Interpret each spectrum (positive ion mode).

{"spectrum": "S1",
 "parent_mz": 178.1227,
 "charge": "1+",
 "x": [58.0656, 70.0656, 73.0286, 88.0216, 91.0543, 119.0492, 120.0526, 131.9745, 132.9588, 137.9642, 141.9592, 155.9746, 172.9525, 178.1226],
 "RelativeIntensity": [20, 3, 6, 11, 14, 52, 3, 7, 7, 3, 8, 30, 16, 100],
 "assignment": ["C3H8N+ (loss of C8H8O)", "C4H8N+ (loss of C7H8O)", "", "", "C7H7+ (loss of C4H9NO)", "C8H7O+ (loss of C3H9N)", "", "", "", "", "", "", "", "C11H16NO+ (precursor)"]}
Call: The ion is C11H16NO+. Estimated probability 0.99. RT = 0.9 min.
Chance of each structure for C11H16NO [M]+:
  (2-formylphenyl)methyl-trimethylazanium, C[N+](C)(C)Cc1ccccc1C=O, p=30%
  (3-formylphenyl)methyl-trimethylazanium, C[N+](C)(C)Cc1cccc(C=O)c1, p=27%
  trimethyl(phenacyl)azanium, C[N+](C)(C)CC(=O)c1ccccc1, p=10%
  (4-formylphenyl)methyl-trimethylazanium, C[N+](C)(C)Cc1ccc(C=O)cc1, p=8%
  none of these, p=25%

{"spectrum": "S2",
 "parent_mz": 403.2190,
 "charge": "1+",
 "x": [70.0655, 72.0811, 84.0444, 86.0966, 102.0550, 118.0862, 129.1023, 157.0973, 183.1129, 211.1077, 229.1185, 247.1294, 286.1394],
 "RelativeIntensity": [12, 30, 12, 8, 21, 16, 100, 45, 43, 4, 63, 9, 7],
 "assignment": ["C4H8N+", "C4H10N+", "C4H6NO+", "C5H12N+", "C4H8NO2+", "C5H12NO2+", "C6H13N2O+", "C7H13N2O2+", "C9H15N2O2+", "C10H15N2O3+ (loss of C7H16N2O4)", "C10H17N2O4+ (loss of C7H14N2O3)", "C10H19N2O5+ (loss of C7H12N2O2)", "C12H20N3O5+ (loss of C5H11NO2)"]}
Call: Ion C17H31N4O7+, likely [M+H]+ of C17H30N4O7; structure open. Class: Polypeptides. Estimated probability 0.99. RT = 1.6 min.
Chance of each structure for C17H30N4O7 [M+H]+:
  CC(C)C(NC(=O)C(CCC(=O)O)NC(=O)C(NC(=O)CN)C(C)C)C(=O)O (in silico), p=17%
  none of these, p=83%

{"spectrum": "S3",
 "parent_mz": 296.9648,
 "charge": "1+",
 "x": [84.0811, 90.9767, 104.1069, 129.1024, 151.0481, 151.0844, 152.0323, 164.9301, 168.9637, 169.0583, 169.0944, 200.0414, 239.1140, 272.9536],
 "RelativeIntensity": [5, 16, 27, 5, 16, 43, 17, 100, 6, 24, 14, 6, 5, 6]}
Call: No annotation. RT = 0.2 min

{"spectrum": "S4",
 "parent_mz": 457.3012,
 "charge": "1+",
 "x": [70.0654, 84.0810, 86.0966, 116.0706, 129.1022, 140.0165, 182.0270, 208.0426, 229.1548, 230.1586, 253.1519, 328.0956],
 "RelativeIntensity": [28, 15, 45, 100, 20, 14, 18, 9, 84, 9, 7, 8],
 "assignment": ["C4H8N+", "C5H10N+", "C5H12N+", "C5H10NO2+", "C6H13N2O+", "", "", "", "C11H21N2O3+", "", "", ""]}
Call: The ion is C22H41N4O6+. Class: Carboxylic acids and derivatives. Estimated probability 0.99. RT = 0.8 min

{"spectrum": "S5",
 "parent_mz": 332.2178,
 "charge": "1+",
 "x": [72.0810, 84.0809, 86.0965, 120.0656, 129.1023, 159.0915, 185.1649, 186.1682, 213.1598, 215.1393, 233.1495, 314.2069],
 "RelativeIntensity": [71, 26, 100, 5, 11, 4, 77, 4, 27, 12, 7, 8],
 "assignment": ["C4H10N+", "C5H10N+", "C5H12N+", "C4H10NO3+", "C6H13N2O+", "C10H11N2+ (loss of C5H19NO5)", "C10H21N2O+ (loss of C5H9NO4)", "", "C11H21N2O2+ (loss of C4H9NO3)", "C10H19N2O3+ (loss of C5H11NO2)", "C10H21N2O4+ (loss of C5H9NO)", "C15H28N3O4+ (loss of H2O)"]}
Call: Ion C15H30N3O5+, likely [M+H]+ of C15H29N3O5; structure open. Estimated probability 0.98. RT = 0.7 min.
Chance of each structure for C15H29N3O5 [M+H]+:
  Leu-Val-Thr, CC(C)CC(N)C(=O)NC(C(=O)NC(C(=O)O)C(C)O)C(C)C, p=9%
  Ile-Val-Thr, CCC(C)C(N)C(=O)NC(C(=O)NC(C(=O)O)C(C)O)C(C)C, p=3%
  none of these, p=88%

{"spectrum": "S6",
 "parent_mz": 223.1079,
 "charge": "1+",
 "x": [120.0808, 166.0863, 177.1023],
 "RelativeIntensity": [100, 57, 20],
 "assignment": ["C8H10N+ phenylalanine immonium", "C9H12NO2+ (*NC(Cc1ccccc1)C(=O)O)", "C10H13N2O+ (loss of CH2O2)"]}
Call: [M+H]+, C11H14N2O3, NCC(=O)NC(Cc1ccccc1)C(=O)O, Glycyl-L-phenylalanine [level 2]. (Organic acids and derivatives > Carboxylic acids and derivatives). RT = 0.8 min

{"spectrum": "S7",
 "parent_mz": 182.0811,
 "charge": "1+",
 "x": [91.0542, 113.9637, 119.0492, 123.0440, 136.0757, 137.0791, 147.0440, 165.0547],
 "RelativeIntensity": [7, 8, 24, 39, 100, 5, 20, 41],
 "assignment": ["C7H7+ (loss of C2H5NO3)", "", "C8H7O+ (loss of CH5NO2)", "C7H7O2+ (loss of C2H5NO)", "C8H10NO+ (loss of CH2O2)", "", "C9H7O2+ (loss of H2O + NH3)", "C9H9O3+ (loss of NH3)"]}
Call: Putatively Tyrosine (C9H11NO3, [M+H]+): NC(Cc1ccc(O)cc1)C(=O)O. Compound class: Organic acids and derivatives / Carboxylic acids and derivatives. RT = 0.3 min

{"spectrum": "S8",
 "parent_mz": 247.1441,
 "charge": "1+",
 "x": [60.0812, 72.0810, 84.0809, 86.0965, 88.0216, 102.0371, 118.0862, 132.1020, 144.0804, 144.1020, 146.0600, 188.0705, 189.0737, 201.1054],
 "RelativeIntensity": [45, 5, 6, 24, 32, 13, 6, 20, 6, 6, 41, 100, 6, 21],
 "assignment": ["C3H10N+ (loss of C11H9NO2)", "", "", "", "", "", "", "", "C10H10N+ (loss of C4H9NO2)", "", "C9H8NO+ (loss of C5H11NO)", "C11H10NO2+ (loss of C3H9N)", "", ""]}
Call: Level 3: C14H18N2O2 | [M+H]+ | Hypaphorine or isomer | C[N+](C)(C)C(Cc1c[nH]c2ccccc12)C(=O)[O-]. Class: Organic acids and derivatives / Carboxylic acids and derivatives. RT = 1.2 min

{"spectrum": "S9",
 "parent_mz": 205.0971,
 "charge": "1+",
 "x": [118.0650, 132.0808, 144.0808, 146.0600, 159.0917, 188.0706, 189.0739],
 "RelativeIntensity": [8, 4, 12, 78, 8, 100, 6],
 "assignment": ["C8H8N+ (loss of C3H5NO2)", "C9H10N+ (loss of C2H3NO2)", "C10H10N+ (loss of CH3NO2)", "C9H8NO+ (loss of C2H5NO)", "C10H11N2+ (loss of CH2O2)", "C11H10NO2+ (loss of NH3)", ""]}
Call: Putatively Tryptophan (C11H12N2O2, [M+H]+): NC(Cc1c[nH]c2ccccc12)C(=O)O Ambiguous: O=C(O)CNCc1c[nH]c2ccccc12 fits too. Belongs to Organoheterocyclic compounds / Indoles and derivatives. RT = 0.8 min

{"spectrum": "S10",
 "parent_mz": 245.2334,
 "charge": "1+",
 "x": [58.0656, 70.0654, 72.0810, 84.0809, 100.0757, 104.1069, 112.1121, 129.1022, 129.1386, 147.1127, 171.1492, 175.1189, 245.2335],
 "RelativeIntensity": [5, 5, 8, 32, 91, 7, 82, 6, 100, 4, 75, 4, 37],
 "assignment": ["C3H8N+ (loss of C9H21N3O)", "", "C4H10N+ (loss of C8H19N3O)", "C5H10N+ (loss of C7H19N3O)", "C5H10NO+ (*CCCN=C(C)O)", "", "C7H14N+ (loss of C5H15N3O)", "", "C7H17N2+ (*CCCCNCCCN)", "", "C9H19N2O+ (*CCCCNCCCN=C(C)O)", "", "C12H29N4O+ (precursor)"]}
Call: [M+H]+ of N1-acetylspermine (C12H28N4O); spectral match. CC(O)=NCCCNCCCCNCCCN No standard was run, so an isomer is possible. Belongs to Organic acids and derivatives / Carboxylic acids and derivatives. RT = 0.3 min

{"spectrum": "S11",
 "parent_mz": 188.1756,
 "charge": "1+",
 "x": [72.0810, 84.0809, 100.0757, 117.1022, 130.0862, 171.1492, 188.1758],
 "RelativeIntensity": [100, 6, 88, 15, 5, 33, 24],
 "assignment": ["C4H10N+ (*CCCCN)", "C5H10N+ (loss of C4H12N2O)", "C5H10NO+ (*CCCNC(C)=O)", "C5H13N2O+ (*NCCCNC(C)=O)", "", "C9H19N2O+ (loss of NH3)", "C9H22N3O+ (precursor)"]}
Call: Putatively N1-Acetylspermidine (C9H21N3O, [M+H]+): CC(=O)NCCCNCCCCN. Compound class: Organic acids and derivatives / Carboximidic acids and derivatives. RT = 0.3 min

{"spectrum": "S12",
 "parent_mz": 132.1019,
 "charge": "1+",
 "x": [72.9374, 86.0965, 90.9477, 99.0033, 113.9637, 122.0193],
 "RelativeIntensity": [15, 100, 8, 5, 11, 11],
 "assignment": ["", "C5H12N+ (loss of CH2O2)", "", "", "", ""]}
Call: Ion C6H14NO2+, likely [M+H]+ of C6H13NO2; structure open. Class: Carboxylic acids and derivatives. Estimated probability 0.99. RT = 0.2 min.
Chance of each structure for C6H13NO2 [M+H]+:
  Leucine, CC(C)CC(N)C(=O)O, p=29%
  Isoleucine, CCC(C)C(N)C(=O)O, p=12%
  Norleucine, CCCCC(N)C(=O)O, p=5%
  none of these, p=54%

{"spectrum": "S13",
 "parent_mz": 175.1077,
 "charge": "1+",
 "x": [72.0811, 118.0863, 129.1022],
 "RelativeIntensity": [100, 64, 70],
 "assignment": ["C4H10N+ (loss of C3H5NO3)", "C5H12NO2+ (loss of C2H3NO)", "C6H13N2O+ (loss of CH2O2)"]}
Call: Level 2: Gly-Val | C7H14N2O3 | [M+H]+ | CC(C)C(N=C(O)CN)C(=O)O The isomer CC(CC(N)=O)NC(C)C(=O)O fits about as well. Compound class: Organic acids and derivatives > Carboxylic acids and derivatives. RT = 0.4 min

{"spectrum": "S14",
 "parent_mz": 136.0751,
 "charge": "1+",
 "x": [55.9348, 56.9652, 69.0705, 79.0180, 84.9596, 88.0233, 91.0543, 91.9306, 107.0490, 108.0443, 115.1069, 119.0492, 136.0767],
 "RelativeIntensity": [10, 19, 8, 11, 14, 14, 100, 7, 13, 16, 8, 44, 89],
 "assignment": ["", "", "C5H9+ (loss of C3HNO)", "C5H3O+ (loss of C3H7N)", "", "", "C7H7+ (loss of CH3NO)", "", "C7H7O+ (loss of CH3N)", "C6H6NO+ (loss of C2H4)", "", "C8H7O+ (loss of NH3)", "C8H10NO+ (precursor)"]}
Call: The ion is C8H10NO+. Estimated probability 1.00. RT = 1.7 min

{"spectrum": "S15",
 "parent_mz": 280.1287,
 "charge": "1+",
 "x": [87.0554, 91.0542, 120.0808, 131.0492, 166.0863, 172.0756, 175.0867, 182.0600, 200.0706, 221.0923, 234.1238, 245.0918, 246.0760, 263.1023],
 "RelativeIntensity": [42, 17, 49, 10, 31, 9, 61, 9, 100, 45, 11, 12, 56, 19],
 "assignment": ["C3H7N2O+ (loss of C10H11NO3)", "C7H7+ benzyl/tropylium", "C8H10N+ phenylalanine immonium", "C9H7O+ (loss of C4H11N3O3)", "C9H12NO2+ (*NC(Cc1ccccc1)C(=O)O)", "C11H10NO+ (loss of C2H8N2O3)", "C10H11N2O+ (loss of C3H7NO3)", "C12H8NO+ (loss of CH10N2O3)", "C12H10NO2+ (loss of CH8N2O2)", "C11H13N2O3+ (*C(N)C(=O)NC(Cc1ccccc1)C(=O)O)", "C12H16N3O2+ (loss of CH2O2)", "C13H13N2O3+ (loss of H2O + NH3)", "", "C13H15N2O4+ (loss of NH3)"]}
Call: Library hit: asparaginyl-phenylalanine; C13H17N3O4; [M+H]+; NC(=O)CC(N)C(=O)NC(Cc1ccccc1)C(=O)O. Compound class: Carboxylic acids and derivatives. RT = 0.7 min

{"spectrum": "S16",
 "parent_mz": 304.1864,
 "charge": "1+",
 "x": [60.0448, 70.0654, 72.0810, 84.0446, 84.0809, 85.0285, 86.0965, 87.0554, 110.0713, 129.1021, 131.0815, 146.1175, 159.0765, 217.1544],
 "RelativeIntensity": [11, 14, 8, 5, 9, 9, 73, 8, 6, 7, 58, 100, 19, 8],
 "assignment": ["C2H6NO+", "C4H8N+", "C4H10N+", "C4H6NO+", "C5H10N+", "C4H5O2+", "C5H12N+", "C3H7N2O+", "C5H8N3+ (loss of C8H18O5)", "C6H13N2O+ (loss of C7H13NO4)", "C5H11N2O2+ (loss of C8H15NO3)", "C7H16NO2+ (loss of C6H10N2O3)", "C6H11N2O3+ (loss of C7H15NO2)", "C10H21N2O3+ (loss of C3H5NO2)"]}
Call: Ion C13H26N3O5+, likely [M+H]+ of C13H25N3O5; structure open. Class: Polypeptides. Estimated probability 0.99. RT = 2.1 min

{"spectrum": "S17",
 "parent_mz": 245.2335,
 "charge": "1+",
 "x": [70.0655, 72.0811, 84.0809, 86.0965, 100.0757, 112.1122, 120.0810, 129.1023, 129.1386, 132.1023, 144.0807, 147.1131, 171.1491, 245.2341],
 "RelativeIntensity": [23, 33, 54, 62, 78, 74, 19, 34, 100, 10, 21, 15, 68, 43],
 "assignment": ["C4H8N+ (loss of C8H21N3O)", "C4H10N+ (loss of C8H19N3O)", "C5H10N+ (loss of C7H19N3O)", "", "C5H10NO+ (loss of C7H19N3)", "C7H14N+ (loss of C5H15N3O)", "", "", "C7H17N2+ (loss of C5H12N2O)", "", "", "", "C9H19N2O+ (loss of C3H10N2)", "C12H29N4O+ (precursor)"]}
Call: Level 3: C12H28N4O | [M+H]+ | N1-acetylspermine or isomer | CC(O)=NCCCNCCCCNCCCN. Belongs to Carboxylic acids and derivatives. RT = 1.0 min

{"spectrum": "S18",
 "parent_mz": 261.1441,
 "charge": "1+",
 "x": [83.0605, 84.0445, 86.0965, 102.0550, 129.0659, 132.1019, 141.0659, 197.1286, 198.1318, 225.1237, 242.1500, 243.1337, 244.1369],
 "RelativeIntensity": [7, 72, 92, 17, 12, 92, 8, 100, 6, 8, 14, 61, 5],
 "assignment": ["C4H7N2+ (loss of C7H14O5)", "C4H6NO+ (loss of C7H15NO4)", "C5H12N+ (loss of C6H9NO5)", "C4H8NO2+ (loss of C7H13NO3)", "C5H9N2O2+ (loss of C6H12O3)", "C6H14NO2+ (loss of C5H7NO3)", "C6H9N2O2+ (loss of C5H12O3)", "C10H17N2O2+ (loss of CH2O2 + H2O)", "", "C11H17N2O3+ (loss of 2 H2O)", "", "C11H19N2O4+ (loss of H2O)", ""]}
Call: Ion C11H21N2O5+, likely [M+H]+ of C11H20N2O5; structure open. Class: Carboxylic acids and derivatives. Estimated probability 0.99. RT = 0.6 min.
Chance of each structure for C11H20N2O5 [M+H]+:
  glutamylisoleucine, CCC(C)C(NC(=O)C(N)CCC(=O)O)C(=O)O, p=43%
  Glu-Leu, CC(C)CC(NC(=O)C(N)CCC(=O)O)C(=O)O, p=3%
  gamma-Glu-Ile, CCC(C)C(NC(=O)CCC(N)C(=O)O)C(=O)O, p=3%
  none of these, p=51%

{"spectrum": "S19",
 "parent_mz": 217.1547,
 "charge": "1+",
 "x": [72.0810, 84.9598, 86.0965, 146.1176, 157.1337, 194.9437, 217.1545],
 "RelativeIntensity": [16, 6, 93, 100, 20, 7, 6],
 "assignment": ["C4H10N+ (loss of C6H11NO3)", "", "C5H12N+ (loss of C5H9NO3)", "C7H16NO2+ (loss of C3H5NO)", "C8H17N2O+ (loss of C2H4O2)", "", "C10H21N2O3+ (precursor)"]}
Call: Ion C10H21N2O3+, likely [M+H]+ of C10H20N2O3; structure open. Class: Carboxylic acids and derivatives. Estimated probability 0.98. RT = 1.7 min

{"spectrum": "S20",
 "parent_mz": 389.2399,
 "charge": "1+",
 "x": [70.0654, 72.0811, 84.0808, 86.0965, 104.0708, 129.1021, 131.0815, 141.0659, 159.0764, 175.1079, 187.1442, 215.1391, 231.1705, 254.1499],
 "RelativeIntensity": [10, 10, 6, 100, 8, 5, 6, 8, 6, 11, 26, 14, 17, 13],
 "assignment": ["C4H8N+", "C4H10N+", "C5H10N+", "C5H12N+", "C4H10NO2+", "C6H13N2O+", "C5H11N2O2+", "C6H9N2O2+", "C6H11N2O3+", "C7H15N2O3+", "C9H19N2O2+", "C10H19N2O3+ (loss of C7H14N2O3)", "C11H23N2O3+ (loss of C6H10N2O3)", "C12H20N3O3+ (loss of C5H13NO3)"]}
Call: Ion C17H33N4O6+, likely [M+H]+ of C17H32N4O6; structure open. Class: Polypeptides. Estimated probability 0.96. RT = 2.1 min.
Chance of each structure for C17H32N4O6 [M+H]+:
  CC(C)CC(NC(=O)C(NC(=O)CN)C(C)O)C(=O)NC(C(=O)O)C(C)C (in silico), p=16%
  none of these, p=84%

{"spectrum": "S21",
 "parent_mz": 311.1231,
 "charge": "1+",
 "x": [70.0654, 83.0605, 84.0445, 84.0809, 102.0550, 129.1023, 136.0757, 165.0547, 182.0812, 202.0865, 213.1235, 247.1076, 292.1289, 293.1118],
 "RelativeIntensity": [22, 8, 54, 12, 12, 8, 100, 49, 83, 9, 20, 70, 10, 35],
 "assignment": ["", "C4H7N2+", "C4H6NO+", "C5H10N+", "C4H8NO2+ (*C(N)CCC(=O)O)", "C6H13N2O+ (loss of C8H6O5)", "C8H10NO+ tyrosine immonium", "C9H9O3+ (*C(Cc1ccc(O)cc1)C(=O)O)", "C9H12NO3+ (loss of C5H7NO3)", "C12H12NO2+ (loss of C2H7NO4)", "C10H17N2O3+ (loss of C4H2O3)", "C13H15N2O3+ (loss of CH2O2 + H2O)", "", ""]}
Call: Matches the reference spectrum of alpha-Glutamyl-Tyrosine. Formula C14H18N2O6, ion [M+H]+, structure c1cc(CC(N=C(O)C(N)CCC(=O)O)C(=O)O)ccc1O. Compound class: Organic acids and derivatives > Carboxylic acids and derivatives. RT = 0.4 min

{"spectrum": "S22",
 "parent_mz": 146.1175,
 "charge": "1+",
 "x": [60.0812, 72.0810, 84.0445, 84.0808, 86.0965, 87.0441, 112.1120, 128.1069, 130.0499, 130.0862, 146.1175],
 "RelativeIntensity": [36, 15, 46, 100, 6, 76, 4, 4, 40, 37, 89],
 "assignment": ["C3H10N+ (loss of C4H6O2)", "C4H10N+ (loss of C3H6O2)", "C4H6NO+ (loss of C3H10O)", "C5H10N+ (loss of C2H6O2)", "C5H12N+ (loss of C2H4O2)", "C4H7O2+ (loss of C3H9N)", "", "C7H14NO+ (loss of H2O)", "", "C6H12NO2+ (loss of CH4)", "C7H16NO2+ (precursor)"]}
Call: The ion is C7H16NO2+. Estimated probability 1.00. RT = 0.3 min

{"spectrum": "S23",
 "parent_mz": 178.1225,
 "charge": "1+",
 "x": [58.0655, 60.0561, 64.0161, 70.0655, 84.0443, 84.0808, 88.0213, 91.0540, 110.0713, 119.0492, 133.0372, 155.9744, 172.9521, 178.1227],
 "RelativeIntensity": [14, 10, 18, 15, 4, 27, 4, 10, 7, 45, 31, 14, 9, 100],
 "assignment": ["C3H8N+ (loss of C8H8O)", "", "", "C4H8N+ (loss of C7H8O)", "C4H6NO+ (loss of C7H10)", "C5H10N+ (loss of C6H6O)", "", "C7H7+ (loss of C4H9NO)", "", "C8H7O+ (loss of C3H9N)", "", "", "", "C11H16NO+ (precursor)"]}
Call: The ion is C11H16NO+. Estimated probability 0.91. RT = 0.2 min.
Chance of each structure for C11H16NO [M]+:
  trimethyl(phenacyl)azanium, C[N+](C)(C)CC(=O)c1ccccc1, p=13%
  (2-formylphenyl)methyl-trimethylazanium, C[N+](C)(C)Cc1ccccc1C=O, p=3%
  none of these, p=84%

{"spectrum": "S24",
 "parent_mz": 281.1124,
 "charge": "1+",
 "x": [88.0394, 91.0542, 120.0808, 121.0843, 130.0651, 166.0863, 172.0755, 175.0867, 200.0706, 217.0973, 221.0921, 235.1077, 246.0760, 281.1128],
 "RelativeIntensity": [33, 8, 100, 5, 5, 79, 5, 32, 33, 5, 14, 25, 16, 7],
 "assignment": ["C3H6NO2+ (loss of C10H11NO3)", "C7H7+ benzyl/tropylium", "C8H10N+ phenylalanine immonium", "", "C9H8N+ (loss of C4H9NO5)", "C9H12NO2+ (*NC(Cc1ccccc1)C(=O)O)", "C11H10NO+ (loss of C2H7NO4)", "C10H11N2O+ (loss of C3H6O4)", "C12H10NO2+ (loss of CH7NO3)", "C12H13N2O2+ (loss of CH2O2 + H2O)", "C11H13N2O3+ (*C(N)C(=O)NC(Cc1ccccc1)C(=O)O)", "C12H15N2O3+ (loss of CH2O2)", "C13H12NO4+ (loss of H2O + NH3)", "C13H17N2O5+ (precursor)"]}
Call: Level 2: Asp-Phe | C13H16N2O5 | [M+H]+ | NC(CC(=O)O)C(=O)NC(Cc1ccccc1)C(=O)O. Class: Organic acids and derivatives > Carboxylic acids and derivatives. RT = 0.9 min

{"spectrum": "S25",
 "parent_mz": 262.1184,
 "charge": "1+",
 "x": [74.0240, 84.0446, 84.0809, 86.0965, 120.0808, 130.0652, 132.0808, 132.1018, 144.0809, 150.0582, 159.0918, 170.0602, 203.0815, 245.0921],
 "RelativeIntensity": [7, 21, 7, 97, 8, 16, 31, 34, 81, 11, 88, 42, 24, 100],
 "assignment": ["C2H4NO2+ (loss of C11H12N2O)", "", "", "", "", "C9H8N+ (loss of C4H8N2O3)", "C9H10N+ (loss of C4H6N2O3)", "", "C10H10N+ (loss of C3H6N2O3)", "", "C10H11N2+ (loss of C3H5NO3)", "C11H8NO+ (loss of C2H8N2O2)", "C11H11N2O2+ (loss of C2H5NO)", "C13H13N2O3+ (loss of NH3)"]}
Call: Tentative: Trp-gly (C13H15N3O3, [M+H]+), NC(Cc1c[nH]c2ccccc12)C(=O)NCC(=O)O, or a close isomer. (Organic acids and derivatives > Carboxylic acids and derivatives). RT = 1.0 min

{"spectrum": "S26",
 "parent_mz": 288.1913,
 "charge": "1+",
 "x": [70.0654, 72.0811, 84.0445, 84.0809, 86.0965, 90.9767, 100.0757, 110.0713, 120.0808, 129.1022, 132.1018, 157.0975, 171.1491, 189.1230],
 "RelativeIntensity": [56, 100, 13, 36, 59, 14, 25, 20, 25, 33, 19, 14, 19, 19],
 "assignment": ["C4H8N+", "C4H10N+", "C4H6NO+", "C5H10N+", "C5H12N+", "", "C5H10NO+ (loss of C8H16N2O3)", "C5H8N3+ (loss of C8H18O4)", "C8H10N+ (loss of C5H16N2O4)", "C6H13N2O+ (loss of C7H13NO3)", "C6H14NO2+ (loss of C7H12N2O2)", "C7H13N2O2+ (loss of C6H13NO2)", "C9H19N2O+ (loss of C4H7NO3)", "C8H17N2O3+ (loss of C5H9NO)"]}
Call: Ion C13H26N3O4+, likely [M+H]+ of C13H25N3O4; structure open. Estimated probability 0.92. RT = 2.1 min.
Chance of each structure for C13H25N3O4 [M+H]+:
  Val-Gly-Ile, CCC(C)C(NC(=O)CNC(=O)C(N)C(C)C)C(=O)O, p=36%
  Val-Gly-Leu, CC(C)CC(NC(=O)CNC(=O)C(N)C(C)C)C(=O)O, p=9%
  none of these, p=55%

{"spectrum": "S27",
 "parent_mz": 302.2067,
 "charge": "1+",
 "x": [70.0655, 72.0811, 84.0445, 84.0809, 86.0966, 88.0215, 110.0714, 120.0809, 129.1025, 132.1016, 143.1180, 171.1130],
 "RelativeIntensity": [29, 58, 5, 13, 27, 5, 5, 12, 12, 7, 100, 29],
 "assignment": ["C4H8N+", "C4H10N+", "C4H6NO+", "C5H10N+", "C5H12N+", "", "C5H8N3+ (loss of C9H20O4)", "C8H10N+ (loss of C6H18N2O4)", "C6H13N2O+ (loss of C8H15NO3)", "C6H14NO2+ (loss of C8H14N2O2)", "C7H15N2O+ (loss of C7H13NO3)", "C8H15N2O2+ (loss of C6H13NO2)"]}
Call: Ion C14H28N3O4+, likely [M+H]+ of C14H27N3O4; structure open. Estimated probability 0.98. RT = 2.0 min.
Chance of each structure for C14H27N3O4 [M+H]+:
  Ala-Val-Ile, CCC(C)C(NC(=O)C(NC(=O)C(C)N)C(C)C)C(=O)O, p=17%
  Ala-Val-Leu, CC(C)CC(NC(=O)C(NC(=O)C(C)N)C(C)C)C(=O)O, p=12%
  none of these, p=71%

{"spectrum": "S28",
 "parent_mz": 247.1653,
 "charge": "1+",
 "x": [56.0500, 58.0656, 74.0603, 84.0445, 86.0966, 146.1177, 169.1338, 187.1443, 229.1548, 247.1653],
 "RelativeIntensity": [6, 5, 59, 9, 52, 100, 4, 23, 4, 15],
 "assignment": ["C3H6N+ (loss of C8H17NO4)", "C3H8N+ (loss of C8H15NO4)", "C3H8NO+ (loss of C8H15NO3)", "C4H6NO+ (loss of C7H17NO3)", "C5H12N+ (loss of C6H11NO4)", "C7H16NO2+ (loss of C4H7NO2)", "C9H17N2O+ (loss of C2H6O3)", "C9H19N2O2+ (loss of C2H4O2)", "C11H21N2O3+ (loss of H2O)", "C11H23N2O4+ (precursor)"]}
Call: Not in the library, but it fragments like Thr-Ile (CCC(C)C(NC(=O)C(N)C(C)O)C(=O)O) offset by +14.0157 = +CH2. Ion C11H23N2O4+, neutral C11H22N2O4. Suggests one more CH2 (methylated form or homolog). Treat the relationship as a lead only. RT = 2.0 min

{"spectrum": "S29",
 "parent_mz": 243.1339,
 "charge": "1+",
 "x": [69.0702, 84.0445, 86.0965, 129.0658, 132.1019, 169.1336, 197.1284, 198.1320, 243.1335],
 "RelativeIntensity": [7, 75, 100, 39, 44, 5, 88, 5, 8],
 "assignment": ["C5H9+ (loss of C6H10N2O4)", "C4H6NO+ (loss of C7H13NO3)", "C5H12N+ (loss of C6H7NO4)", "C5H9N2O2+ (loss of C6H10O2)", "C6H14NO2+ (loss of C5H5NO2)", "C9H17N2O+ (loss of C2H2O3)", "C10H17N2O2+ (loss of CH2O2)", "", "C11H19N2O4+ (precursor)"]}
Call: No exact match. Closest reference: Pyroglutamylvaline, CC(C)C(NC(=O)C1CCC(=O)N1)C(=O)O ([M+H]+ 229.1183), shifted by +14.0157 (+CH2). Formula C11H18N2O4, [M+H]+. Suggests one more CH2 (methylated form or homolog). The link is tentative. RT = 1.9 min

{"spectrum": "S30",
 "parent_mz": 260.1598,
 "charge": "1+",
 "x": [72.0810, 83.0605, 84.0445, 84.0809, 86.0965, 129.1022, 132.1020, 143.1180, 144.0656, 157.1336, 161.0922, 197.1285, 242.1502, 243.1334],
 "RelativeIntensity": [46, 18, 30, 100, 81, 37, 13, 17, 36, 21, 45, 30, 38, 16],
 "assignment": ["C4H10N+ (loss of C7H12N2O4)", "C4H7N2+ (loss of C7H15NO4)", "C4H6NO+ (loss of C7H16N2O3)", "C5H10N+ (loss of C6H12N2O4)", "C5H12N+ (loss of C6H10N2O4)", "C6H13N2O+ (loss of C5H9NO3)", "C6H14NO2+ (loss of C5H8N2O2)", "C7H15N2O+ (loss of C4H7NO3)", "C6H10NO3+ (loss of C5H12N2O)", "C8H17N2O+ (loss of C3H5NO3)", "C6H13N2O3+ (loss of C5H9NO)", "C10H17N2O2+ (loss of CH5NO2)", "C11H20N3O3+ (loss of H2O)", "C11H19N2O4+ (loss of NH3)"]}
Call: Ion C11H22N3O4+, likely [M+H]+ of C11H21N3O4; structure open. Class: Carboxylic acids and derivatives. Estimated probability 0.97. RT = 0.5 min.
Chance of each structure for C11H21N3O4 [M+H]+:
  Gln-Ile, CCC(C)C(NC(=O)C(N)CCC(N)=O)C(=O)O, p=32%
  Gln-Leu, CC(C)CC(NC(=O)C(N)CCC(N)=O)C(=O)O, p=4%
  none of these, p=64%

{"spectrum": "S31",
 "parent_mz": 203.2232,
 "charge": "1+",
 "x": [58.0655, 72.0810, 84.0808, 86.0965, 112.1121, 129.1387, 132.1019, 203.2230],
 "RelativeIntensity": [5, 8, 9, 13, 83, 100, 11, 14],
 "assignment": ["C3H8N+ (loss of C7H19N3)", "C4H10N+ (loss of C6H17N3)", "C5H10N+ (loss of C5H17N3)", "", "", "C7H17N2+ (*CCCCNCCCN)", "", "C10H27N4+ (precursor)"]}
Call: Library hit: Spermine; C10H26N4; [M+H]+; NCCCNCCCCNCCCN. (Organic nitrogen compounds / Organonitrogen compounds). RT = 1.0 min

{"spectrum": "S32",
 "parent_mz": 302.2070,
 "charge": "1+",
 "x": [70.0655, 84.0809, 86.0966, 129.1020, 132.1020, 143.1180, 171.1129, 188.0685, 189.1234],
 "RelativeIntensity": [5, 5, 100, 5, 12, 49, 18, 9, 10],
 "assignment": ["C4H8N+", "C5H10N+", "C5H12N+", "C6H13N2O+ (loss of C8H15NO3)", "C6H14NO2+ (loss of C8H14N2O2)", "C7H15N2O+ (loss of C7H13NO3)", "C8H15N2O2+ (loss of C6H13NO2)", "", "C8H17N2O3+ (loss of C6H11NO)"]}
Call: Ion C14H28N3O4+, likely [M+H]+ of C14H27N3O4; structure open. Estimated probability 1.00. RT = 2.6 min

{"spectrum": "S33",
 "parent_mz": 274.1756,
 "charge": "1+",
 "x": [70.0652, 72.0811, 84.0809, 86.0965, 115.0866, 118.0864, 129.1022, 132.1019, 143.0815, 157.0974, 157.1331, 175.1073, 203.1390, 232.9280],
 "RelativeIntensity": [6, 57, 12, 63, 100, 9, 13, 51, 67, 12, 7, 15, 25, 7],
 "assignment": ["C4H8N+", "C4H10N+", "C5H10N+ (loss of C7H14N2O4)", "C5H12N+ (loss of C7H12N2O4)", "C5H11N2O+ (loss of C7H13NO3)", "C5H12NO2+ (loss of C7H12N2O2)", "C6H13N2O+ (loss of C6H11NO3)", "C6H14NO2+ (loss of C6H10N2O2)", "C6H11N2O2+ (loss of C6H13NO2)", "C7H13N2O2+ (loss of C5H11NO2)", "C8H17N2O+ (loss of C4H7NO3)", "C7H15N2O3+ (loss of C5H9NO)", "C9H19N2O3+ (loss of C3H5NO)", ""]}
Call: Ion C12H24N3O4+, likely [M+H]+ of C12H23N3O4; structure open. Estimated probability 1.00. RT = 0.8 min

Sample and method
Species: Homo sapiens
MS platform: Q Exactive
Preparation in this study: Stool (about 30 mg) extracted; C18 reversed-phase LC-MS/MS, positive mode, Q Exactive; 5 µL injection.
This injection: method: C18 reversed-phase, positive mode, Q Exactive; clinical group: inflammatory bowel disease; material: feces
Data set: SEED - Hyperbaric
